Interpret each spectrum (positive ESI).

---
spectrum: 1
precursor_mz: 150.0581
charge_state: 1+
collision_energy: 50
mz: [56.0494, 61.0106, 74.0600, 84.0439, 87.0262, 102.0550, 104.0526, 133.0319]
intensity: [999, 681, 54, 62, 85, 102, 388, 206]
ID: Level 2: Methionine | C5H11NO2S | [M+H]+ | CSCCC(N)C(=O)O. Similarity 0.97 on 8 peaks. RT 28 s.
Assigned peaks: 133.0319 C5H9O2S+ (loss of NH3); 104.0526 C4H10NS+ (loss of CH2O2); 102.0550 C4H8NO2+ (loss of CH4S); 87.0262 C4H7S+ (loss of CH5NO2); 84.0439 C4H6NO+ (loss of CH6OS); 74.0600 C3H8NO+ (loss of C2H4OS); 61.0106 C2H5S+ (loss of C3H7NO2); 56.0494 C3H6N+ (loss of C2H6O2S)

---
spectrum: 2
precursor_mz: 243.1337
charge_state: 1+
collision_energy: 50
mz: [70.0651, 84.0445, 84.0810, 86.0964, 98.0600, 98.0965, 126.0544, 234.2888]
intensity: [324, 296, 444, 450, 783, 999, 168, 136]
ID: Composition C11H19N2O4+; not identified further. RT 28 s.
Assigned peaks: 126.0544 C6H8NO2+; 98.0965 C6H12N+; 98.0600 C5H8NO+; 86.0964 C5H12N+; 84.0810 C5H10N+; 84.0445 C4H6NO+; 70.0651 C4H8N+

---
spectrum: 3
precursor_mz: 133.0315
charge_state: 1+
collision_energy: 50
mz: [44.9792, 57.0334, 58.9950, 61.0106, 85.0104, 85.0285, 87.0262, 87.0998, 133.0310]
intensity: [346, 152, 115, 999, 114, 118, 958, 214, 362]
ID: Composition C5H9O2S+; not identified further. RT 28 s.
Assigned peaks: 133.0310 C5H9O2S+ (precursor); 87.0262 C4H7S+ (loss of CH2O2); 85.0285 C4H5O2+ (loss of CH4S); 85.0104 C4H5S+ (loss of CH4O2); 61.0106 C2H5S+ (loss of C3H4O2); 58.9950 C2H3S+ (loss of C3H6O2); 57.0334 C3H5O+ (loss of C2H4OS); 44.9792 CHS+ (loss of C4H8O2)

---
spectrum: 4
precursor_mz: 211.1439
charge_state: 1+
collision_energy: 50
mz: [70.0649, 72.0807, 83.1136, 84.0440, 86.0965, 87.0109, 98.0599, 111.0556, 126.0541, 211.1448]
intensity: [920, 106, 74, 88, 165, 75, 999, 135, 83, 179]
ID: Composition C11H19N2O2+; not identified further. RT 28 s.
Assigned peaks: 211.1448 C11H19N2O2+ (precursor); 126.0541 C6H8NO2+ (loss of C5H11N); 111.0556 C5H7N2O+; 98.0599 C5H8NO+; 86.0965 C5H12N+; 84.0440 C4H6NO+; 72.0807 C4H10N+; 70.0649 C4H8N+

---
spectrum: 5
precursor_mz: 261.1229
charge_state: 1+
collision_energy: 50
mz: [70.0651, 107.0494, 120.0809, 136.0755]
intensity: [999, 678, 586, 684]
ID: cyclo(tyrosyl-prolyl), O=C1NC(Cc2ccc(O)cc2)C(=O)N2CCCC12 or a close isomer (C14H16N2O3, [M+H]+). RT 28 s.
Assigned peaks: 136.0755 C8H10NO+; 120.0809 C8H10N+; 107.0494 C7H7O+; 70.0651 C4H8N+
Candidates for C14H16N2O3 [M+H]+, with the chance of each: cyclo(tyrosyl-prolyl), O=C1NC(Cc2ccc(O)cc2)C(=O)N2CCCC12: 48%; something else: 52%

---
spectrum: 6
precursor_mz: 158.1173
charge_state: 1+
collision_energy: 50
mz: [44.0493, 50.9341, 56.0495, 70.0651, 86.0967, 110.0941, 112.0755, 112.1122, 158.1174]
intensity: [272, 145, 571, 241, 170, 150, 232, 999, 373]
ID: Likely formula C8H15NO2 ([M+H]+, ion C8H16NO2+). RT 29 s.
Assigned peaks: 158.1174 C8H16NO2+ (precursor); 112.1122 C7H14N+ (loss of CH2O2); 112.0755 C6H10NO+ (loss of C2H6O); 86.0967 C5H12N+ (loss of C3H4O2); 70.0651 C4H8N+ (loss of C4H8O2); 56.0495 C3H6N+; 44.0493 C2H6N+
Candidates for C8H15NO2 [M+H]+, with the chance of each: 2-(ethenylamino)-4-methylpentanoic acid, C=CNC(CC(C)C)C(=O)O: 15%; 2-methyl-4-(2-methylpropyl)-1,3-oxazolidin-5-one, CC(C)CC1NC(C)OC1=O: 9%; 2-(pentylideneamino)propanoic acid, CCCCC=NC(C)C(=O)O: 6%; C=CNC(C(=O)O)C(C)CC (in silico): 5%; something else: 65%

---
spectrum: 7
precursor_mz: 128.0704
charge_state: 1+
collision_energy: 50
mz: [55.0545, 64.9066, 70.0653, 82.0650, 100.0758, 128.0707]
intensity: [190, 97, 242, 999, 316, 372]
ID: Likely formula C6H9NO2 ([M+H]+, ion C6H10NO2+). Class: Carboxylic acids and derivatives. RT 29 s.
Assigned peaks: 128.0707 C6H10NO2+ (precursor); 100.0758 C5H10NO+ (loss of CO); 82.0650 C5H8N+ (loss of CH2O2); 70.0653 C4H8N+ (loss of C2H2O2); 55.0545 C4H7+ (loss of C2H3NO2)

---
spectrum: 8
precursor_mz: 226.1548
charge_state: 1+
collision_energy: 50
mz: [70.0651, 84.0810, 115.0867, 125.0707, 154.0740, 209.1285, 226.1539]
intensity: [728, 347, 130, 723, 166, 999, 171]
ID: Likely formula C11H19N3O2 ([M+H]+, ion C11H20N3O2+). RT 29 s.
Assigned peaks: 226.1539 C11H20N3O2+ (precursor); 209.1285 C11H17N2O2+ (loss of NH3); 154.0740 C7H10N2O2+•; 125.0707 C6H9N2O+; 115.0867 C5H11N2O+; 84.0810 C5H10N+; 70.0651 C4H8N+
Candidates for C11H19N3O2 [M+H]+, with the chance of each: NCCCCC1NC(=O)C2CCCN2C1=O: 30%; something else: 70%

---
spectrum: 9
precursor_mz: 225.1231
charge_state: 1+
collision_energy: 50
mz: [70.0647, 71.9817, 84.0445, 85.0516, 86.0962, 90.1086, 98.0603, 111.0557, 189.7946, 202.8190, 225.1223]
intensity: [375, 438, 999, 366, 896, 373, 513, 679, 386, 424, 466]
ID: Composition C11H17N2O3+; not identified further. RT 29 s.
Assigned peaks: 225.1223 C11H17N2O3+ (precursor); 111.0557 C5H7N2O+; 98.0603 C5H8NO+; 86.0962 C5H12N+; 84.0445 C4H6NO+; 70.0647 C4H8N+
Candidates, with the chance of each: CC(C)CC1NC(=O)C2CC(=O)CN2C1=O as [M+H]+ (in silico): 4%; CC(C)CC1NC(=O)C(CCC(=O)O)NC1=O as [M+H-H2O]+: 3%; Pyroglutamylleucine, CC(C)CC(NC(=O)C1CCC(=O)N1)C(=O)O as [M+H-H2O]+: 3%; something else: 90%

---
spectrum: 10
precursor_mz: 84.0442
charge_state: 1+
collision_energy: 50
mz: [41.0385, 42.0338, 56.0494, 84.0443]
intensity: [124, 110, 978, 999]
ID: Composition C4H6NO+; not identified further. RT 29 s.
Assigned peaks: 84.0443 C4H6NO+ (precursor); 56.0494 C3H6N+ (loss of CO); 42.0338 C2H4N+ (loss of C2H2O); 41.0385 C3H5+ (loss of HNCO)

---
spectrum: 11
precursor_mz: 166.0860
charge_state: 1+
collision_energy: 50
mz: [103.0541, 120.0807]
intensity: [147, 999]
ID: [M+H]+ of Phenylalanine (C9H11NO2); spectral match. NC(Cc1ccccc1)C(=O)O. RT 30 s.
Assigned peaks: 120.0807 C8H10N+ (loss of CH2O2); 103.0541 C8H7+ (loss of CH5NO2)

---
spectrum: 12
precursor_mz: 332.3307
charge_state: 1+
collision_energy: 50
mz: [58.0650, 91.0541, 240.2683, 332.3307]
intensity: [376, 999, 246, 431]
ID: Benzyl-dimethyl-tetradecylammonium, CCCCCCCCCCCCCC[N+](C)(C)Cc1ccccc1 or a close isomer (C23H42N, [M]+). RT 30 s.
Assigned peaks: 332.3307 C23H42N+ (precursor); 240.2683 C16H34N+ (loss of C7H8); 91.0541 C7H7+; 58.0650 C3H8N+
Candidates for C23H42N [M]+, with the chance of each: Benzyl-dimethyl-tetradecylammonium, CCCCCCCCCCCCCC[N+](C)(C)Cc1ccccc1: 97%; something else: 3%

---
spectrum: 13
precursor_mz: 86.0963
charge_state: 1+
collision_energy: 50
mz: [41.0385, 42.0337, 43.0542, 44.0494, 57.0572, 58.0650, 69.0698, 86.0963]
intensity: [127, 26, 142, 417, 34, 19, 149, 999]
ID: Composition C5H12N+; not identified further. Possibly formed in the source. RT 30 s.
Assigned peaks: 86.0963 C5H12N+ (precursor); 69.0698 C5H9+ (loss of NH3); 58.0650 C3H8N+ (loss of C2H4); 44.0494 C2H6N+ (loss of C3H6); 43.0542 C3H7+ (loss of C2H5N); 42.0337 C2H4N+ (loss of C3H8); 41.0385 C3H5+ (loss of C2H7N)

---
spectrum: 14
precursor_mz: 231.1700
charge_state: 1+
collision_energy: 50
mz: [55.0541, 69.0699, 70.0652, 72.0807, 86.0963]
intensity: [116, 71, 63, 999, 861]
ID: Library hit: ValylIsoleucine; C11H22N2O3; [M+H]+; NC(C(=O)NC(C(=O)O)C(C)CC)C(C)C. No standard was run, so an isomer is possible. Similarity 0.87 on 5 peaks. RT 30 s.
Assigned peaks: 86.0963 C5H12N+; 72.0807 C4H10N+; 70.0652 C4H8N+; 55.0541 C4H7+

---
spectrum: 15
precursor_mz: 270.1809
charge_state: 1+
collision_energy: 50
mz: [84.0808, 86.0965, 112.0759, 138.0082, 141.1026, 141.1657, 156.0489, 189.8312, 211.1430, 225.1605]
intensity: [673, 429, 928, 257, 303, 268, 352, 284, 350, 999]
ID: Composition C13H24N3O3+; not identified further. RT 30 s.
Assigned peaks: 225.1605 C12H21N2O2+ (loss of CH3NO); 211.1430 C11H19N2O2+ (loss of C2H5NO); 141.1026 C7H13N2O+; 112.0759 C6H10NO+; 86.0965 C5H12N+; 84.0808 C5H10N+

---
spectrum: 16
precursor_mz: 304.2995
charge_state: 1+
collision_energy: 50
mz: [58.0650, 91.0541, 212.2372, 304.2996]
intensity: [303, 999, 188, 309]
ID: Composition C21H38N+; not identified further. RT 31 s.
Assigned peaks: 304.2996 C21H38N+ (precursor); 212.2372 C14H30N+ (loss of C7H8); 91.0541 C7H7+; 58.0650 C3H8N+

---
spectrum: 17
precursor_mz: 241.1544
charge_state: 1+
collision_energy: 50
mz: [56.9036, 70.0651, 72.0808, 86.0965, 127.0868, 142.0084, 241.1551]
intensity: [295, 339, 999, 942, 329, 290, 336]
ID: Composition C12H21N2O3+; not identified further. RT 31 s.
Assigned peaks: 241.1551 C12H21N2O3+ (precursor); 127.0868 C6H11N2O+; 86.0965 C5H12N+; 72.0808 C4H10N+; 70.0651 C4H8N+

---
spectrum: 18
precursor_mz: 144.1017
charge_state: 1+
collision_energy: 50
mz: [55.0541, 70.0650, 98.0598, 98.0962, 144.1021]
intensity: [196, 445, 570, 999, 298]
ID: Composition C7H14NO2+; not identified further. RT 31 s.
Assigned peaks: 144.1021 C7H14NO2+ (precursor); 98.0962 C6H12N+ (loss of CH2O2); 98.0598 C5H8NO+ (loss of C2H6O); 70.0650 C4H8N+ (loss of C3H6O2); 55.0541 C4H7+ (loss of C3H7NO2)

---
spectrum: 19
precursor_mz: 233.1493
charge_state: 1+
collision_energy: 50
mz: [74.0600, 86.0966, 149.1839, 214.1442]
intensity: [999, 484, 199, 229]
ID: Likely formula C10H20N2O4 ([M+H]+, ion C10H21N2O4+). RT 31 s.
Assigned peaks: 86.0966 C5H12N+; 74.0600 C3H8NO+
Candidates for C10H20N2O4 [M+H]+, with the chance of each: Thr-Ile, CCC(C)C(NC(=O)C(N)C(C)O)C(=O)O: 10%; something else: 90%

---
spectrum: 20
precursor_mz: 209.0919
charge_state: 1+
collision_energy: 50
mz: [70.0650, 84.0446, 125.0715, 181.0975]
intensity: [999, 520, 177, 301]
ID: Composition C10H13N2O3+; not identified further. RT 31 s.
Assigned peaks: 181.0975 C9H13N2O2+ (loss of CO); 125.0715 C6H9N2O+ (loss of C4H4O2); 84.0446 C4H6NO+; 70.0650 C4H8N+
Candidates, with the chance of each: 1,7-diazatricyclo[7.3.0.03,7]dodecane-2,6,8-trione, O=C1C2CCC(=O)N2C(=O)C2CCCN12 as [M+H]+: 21%; Cyclo(Pro-Glu), O=C(O)CCC1NC(=O)C2CCCN2C1=O as [M+H-H2O]+: 10%; PyroGlu-Pro, O=C1CCC(C(=O)N2CCCC2C(=O)O)N1 as [M+H-H2O]+: 6%; something else: 63%

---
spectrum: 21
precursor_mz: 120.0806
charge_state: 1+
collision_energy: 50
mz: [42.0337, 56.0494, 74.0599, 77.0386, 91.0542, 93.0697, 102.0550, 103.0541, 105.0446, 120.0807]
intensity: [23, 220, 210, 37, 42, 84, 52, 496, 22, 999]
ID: Composition C8H10N+; not identified further. Possibly formed in the source. RT 32 s.
Assigned peaks: 120.0807 C8H10N+ (precursor); 103.0541 C8H7+ (loss of NH3); 93.0697 C7H9+ (loss of HCN); 91.0542 C7H7+ (loss of CH3N); 77.0386 C6H5+ (loss of C2H5N); 56.0494 C3H6N+ (loss of C5H4); 42.0337 C2H4N+ (loss of C6H6)

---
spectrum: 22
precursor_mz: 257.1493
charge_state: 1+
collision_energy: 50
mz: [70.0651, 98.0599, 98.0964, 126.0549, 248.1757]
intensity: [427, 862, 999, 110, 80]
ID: Likely formula C12H20N2O4 ([M+H]+, ion C12H21N2O4+). Class: Carboxylic acids and derivatives. RT 32 s.
Assigned peaks: 126.0549 C6H8NO2+; 98.0964 C6H12N+; 98.0599 C5H8NO+; 70.0651 C4H8N+

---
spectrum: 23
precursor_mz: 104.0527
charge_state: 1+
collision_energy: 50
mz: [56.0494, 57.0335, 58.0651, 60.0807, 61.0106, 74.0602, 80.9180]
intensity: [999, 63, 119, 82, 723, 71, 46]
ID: Likely formula C4H9NS ([M+H]+, ion C4H10NS+). RT 32 s.
Assigned peaks: 61.0106 C2H5S+ (loss of C2H5N); 60.0807 C3H10N+ (loss of CS); 58.0651 C3H8N+ (loss of CH2S); 56.0494 C3H6N+ (loss of CH4S)
Candidates for C4H9NS [M+H]+, with the chance of each: CSCCC=N (in silico): 17%; 1-(methylsulfanylmethyl)aziridine, CSCN1CC1: 10%; N-(methylsulfanylmethyl)ethenamine, C=CNCSC: 5%; something else: 68%

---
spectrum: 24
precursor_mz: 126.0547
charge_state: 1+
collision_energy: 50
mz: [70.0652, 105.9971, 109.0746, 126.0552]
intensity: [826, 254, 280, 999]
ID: Composition C6H8NO2+; not identified further. RT 32 s.
Assigned peaks: 126.0552 C6H8NO2+ (precursor); 70.0652 C4H8N+ (loss of C2O2)

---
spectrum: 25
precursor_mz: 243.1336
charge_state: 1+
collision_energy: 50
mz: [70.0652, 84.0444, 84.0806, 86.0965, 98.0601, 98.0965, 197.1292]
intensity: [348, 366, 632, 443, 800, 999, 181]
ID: Composition C11H19N2O4+; not identified further. RT 32 s.
Assigned peaks: 197.1292 C10H17N2O2+ (loss of CH2O2); 98.0965 C6H12N+; 98.0601 C5H8NO+; 86.0965 C5H12N+; 84.0806 C5H10N+; 84.0444 C4H6NO+; 70.0652 C4H8N+

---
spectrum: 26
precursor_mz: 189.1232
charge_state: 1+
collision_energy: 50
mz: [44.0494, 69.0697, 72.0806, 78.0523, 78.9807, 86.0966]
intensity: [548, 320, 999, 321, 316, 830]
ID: Composition C8H17N2O3+; not identified further. RT 33 s.
Assigned peaks: 86.0966 C5H12N+; 72.0806 C4H10N+; 69.0697 C5H9+; 44.0494 C2H6N+

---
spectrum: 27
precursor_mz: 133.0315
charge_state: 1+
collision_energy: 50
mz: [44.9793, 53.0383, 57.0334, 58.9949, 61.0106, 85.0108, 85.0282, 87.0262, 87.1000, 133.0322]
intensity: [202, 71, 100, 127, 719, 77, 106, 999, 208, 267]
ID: Composition C5H9O2S+; not identified further. RT 33 s.
Assigned peaks: 133.0322 C5H9O2S+ (precursor); 87.0262 C4H7S+ (loss of CH2O2); 85.0282 C4H5O2+ (loss of CH4S); 85.0108 C4H5S+ (loss of CH4O2); 61.0106 C2H5S+ (loss of C3H4O2); 58.9949 C2H3S+ (loss of C3H6O2); 57.0334 C3H5O+ (loss of C2H4OS); 53.0383 C4H5+ (loss of CH4O2S); 44.9793 CHS+ (loss of C4H8O2)

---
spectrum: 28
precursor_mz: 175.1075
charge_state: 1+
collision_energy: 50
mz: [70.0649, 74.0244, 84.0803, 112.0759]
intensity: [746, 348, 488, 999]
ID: Likely formula C7H14N2O3 ([M+H]+, ion C7H15N2O3+). Class: Carboxylic acids and derivatives. RT 33 s.
Assigned peaks: 112.0759 C6H10NO+ (loss of CH5NO2); 84.0803 C5H10N+ (loss of C2H5NO3); 74.0244 C2H4NO2+; 70.0649 C4H8N+
Candidates for C7H14N2O3 [M+H]+, with the chance of each: 2,6-diamino-7-hydroxyhept-4-enoic acid, NC(C=CCC(N)C(=O)O)CO: 7%; N-epsilon-Formyl-L-lysine, NC(CCCCNC=O)C(=O)O: 4%; something else: 89%

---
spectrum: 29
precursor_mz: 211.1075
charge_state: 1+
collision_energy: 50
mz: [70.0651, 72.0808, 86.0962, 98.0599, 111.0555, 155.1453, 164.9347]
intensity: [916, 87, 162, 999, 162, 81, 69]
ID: Composition C10H15N2O3+; not identified further. RT 33 s.
Assigned peaks: 111.0555 C5H7N2O+; 98.0599 C5H8NO+; 86.0962 C5H12N+; 72.0808 C4H10N+; 70.0651 C4H8N+
Candidates for C10H14N2O3 [M+H]+, with the chance of each: Cyclic-Pro-hyp, O=C1C2CC(O)CN2C(=O)C2CCCN12: 11%; something else: 89%

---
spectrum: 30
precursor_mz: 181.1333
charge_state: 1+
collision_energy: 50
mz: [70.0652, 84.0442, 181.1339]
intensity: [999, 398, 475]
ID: Composition C10H17N2O+; not identified further. RT 33 s.
Assigned peaks: 181.1339 C10H17N2O+ (precursor); 84.0442 C4H6NO+ (loss of C6H11N); 70.0652 C4H8N+

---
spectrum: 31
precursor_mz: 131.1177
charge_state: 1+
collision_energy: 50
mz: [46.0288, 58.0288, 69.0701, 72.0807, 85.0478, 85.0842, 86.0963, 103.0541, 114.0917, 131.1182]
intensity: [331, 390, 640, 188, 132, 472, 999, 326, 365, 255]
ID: Likely formula C6H14N2O ([M+H]+, ion C6H15N2O+). RT 33 s.
Assigned peaks: 131.1182 C6H15N2O+ (precursor); 114.0917 C6H12NO+ (loss of NH3); 86.0963 C5H12N+ (loss of CH3NO); 72.0807 C4H10N+ (loss of C2H5NO); 69.0701 C5H9+ (loss of CH6N2O); 58.0288 C2H4NO+ (loss of C4H11N); 46.0288 CH4NO+ (loss of C5H11N)
Candidates for C6H14N2O [M+H]+, with the chance of each: N-(5-aminopentyl)formamide, NCCCCCNC=O: 45%; something else: 55%

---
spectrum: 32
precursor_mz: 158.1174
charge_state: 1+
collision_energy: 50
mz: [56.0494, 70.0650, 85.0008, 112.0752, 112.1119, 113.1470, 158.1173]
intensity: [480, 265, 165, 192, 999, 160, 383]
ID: Likely formula C8H15NO2 ([M+H]+, ion C8H16NO2+). Class: Carboxylic acids and derivatives. RT 33 s.
Assigned peaks: 158.1173 C8H16NO2+ (precursor); 112.1119 C7H14N+ (loss of CH2O2); 112.0752 C6H10NO+ (loss of C2H6O); 70.0650 C4H8N+ (loss of C4H8O2); 56.0494 C3H6N+

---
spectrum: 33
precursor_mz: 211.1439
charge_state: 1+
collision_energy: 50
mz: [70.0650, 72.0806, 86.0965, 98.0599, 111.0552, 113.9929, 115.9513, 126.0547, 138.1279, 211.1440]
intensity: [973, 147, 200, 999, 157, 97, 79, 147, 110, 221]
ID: Composition C11H19N2O2+; not identified further. Class: Carboxylic acids and derivatives. RT 34 s.
Assigned peaks: 211.1440 C11H19N2O2+ (precursor); 138.1279 C9H16N+ (loss of C2H3NO2); 126.0547 C6H8NO2+ (loss of C5H11N); 111.0552 C5H7N2O+; 98.0599 C5H8NO+; 86.0965 C5H12N+; 72.0806 C4H10N+; 70.0650 C4H8N+

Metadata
Species: Escherichia coli
Acquired on: Thermo Orbitrap Exploris 240
Material: culture supernatant
Dose: 4x MIC
Strain: clinical isolate
Time: 2 h
Title: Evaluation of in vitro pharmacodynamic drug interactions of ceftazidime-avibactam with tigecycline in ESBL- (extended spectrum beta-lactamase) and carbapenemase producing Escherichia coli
